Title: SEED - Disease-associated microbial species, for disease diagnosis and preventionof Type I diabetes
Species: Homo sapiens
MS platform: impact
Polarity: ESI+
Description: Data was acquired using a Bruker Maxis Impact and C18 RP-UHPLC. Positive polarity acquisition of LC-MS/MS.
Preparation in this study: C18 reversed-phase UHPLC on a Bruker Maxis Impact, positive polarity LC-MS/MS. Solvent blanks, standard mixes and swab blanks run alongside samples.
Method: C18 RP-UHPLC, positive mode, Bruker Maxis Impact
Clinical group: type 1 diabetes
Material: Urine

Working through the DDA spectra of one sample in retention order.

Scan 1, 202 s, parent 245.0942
170.062:100 C11H8NO+ loss of C2H5NO2, 142.067:20 C10H8N+ loss of C3H5NO3, 115.055:19 C9H7+ loss of C4H6N2O3, 171.065:9
Result: Ion C13H13N2O3+, likely [M+H]+ of C13H12N2O3; structure open. Class: Carboxylic acids and derivatives. (p = 1.00).
Candidates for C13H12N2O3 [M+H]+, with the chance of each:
- Indolyl-3-acryloylglycine, O=C(O)CNC(=O)C=Cc1c[nH]c2ccccc12: 0.30
- 2-[3-(1H-indol-2-yl)prop-2-enoylamino]acetic acid, O=C(O)CNC(=O)C=Cc1cc2ccccc2[nH]1: 0.18
- none of these: 0.52

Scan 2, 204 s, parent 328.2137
85.029:100 C4H5O2+, 328.213:58 C17H30NO5+ precursor, 170.062:52 C11H8NO+ loss of C6H22O4, 107.087:34 C8H11+, 144.103:30 C7H14NO2+ loss of C10H16O3, 149.098:27 C10H13O+ loss of C7H17NO4, 109.102:16 C8H13+, 123.082:14 C8H11O+, 105.070:13 C8H9+, 125.098:13 C8H13O+
261.085:13, 151.114:12 C10H15O+ loss of C7H15NO4, 246.046:12, 228.037:12, 183.101:11, 123.118:11 C9H15+, 121.103:11 C9H13+, 79.056:10 C6H7+, 93.070:10 C7H9+, 99.045:9 C5H7O2+
157.051:9 C7H9O4+ loss of C10H21NO, 167.110:9 C10H15O2+ loss of C7H15NO3, 326.196:9, 81.070:8 C6H9+, 149.061:8 C9H9O2+ loss of C8H21NO3, 171.064:8, 165.093:7 C10H13O2+ loss of C7H17NO3, 269.139:7 C14H21O5+ loss of C3H9N, 243.068:6, 187.062:6 C8H11O5+ loss of C9H19N
293.082:6, 133.102:6 C10H13+ loss of C7H17NO5, 109.064:6, 142.066:5 C10H8N+ loss of C7H22O5, 111.046:5 C6H7O2+, 131.085:5 C10H11+ loss of C7H19NO5
Result: Level 3: CAR 10:2;O | C17H29NO5 | [M+H]+. The places of the oxygens and of any double bond are not determined.

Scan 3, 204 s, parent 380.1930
123.118:100 C9H15+, 151.114:46 C10H15O+, 95.086:34 C7H11+, 169.124:31 C10H17O2+, 170.061:29 C11H8NO+, 167.108:23 C10H15O2+, 109.102:20 C8H13+, 133.101:17 C10H13+, 141.020:16 C6H5O4+, 121.101:15 C9H13+
81.070:13 C6H9+, 139.112:9 C9H15O+, 124.121:9, 93.070:8 C7H9+, 149.098:8 C10H13O+, 152.117:8, 246.043:7, 207.104:7 C12H15O3+ loss of C4H15NO6, 187.137:6, 159.030:6 C6H7O5+
99.044:6 C5H7O2+, 263.129:5 C15H19O4+ loss of CH11NO5, 105.071:5 C8H9+, 171.064:5, 273.066:5, 339.062:4, 111.081:4 C7H11O+, 135.117:4 C10H15+, 141.128:4 C9H17O+, 189.089:4
130.068:4, 79.056:4 C6H7+, 172.076:4 C11H10NO+, 245.115:4, 137.062:4, 153.125:4
Result: The ion is C16H30NO9+. (p = 0.97)
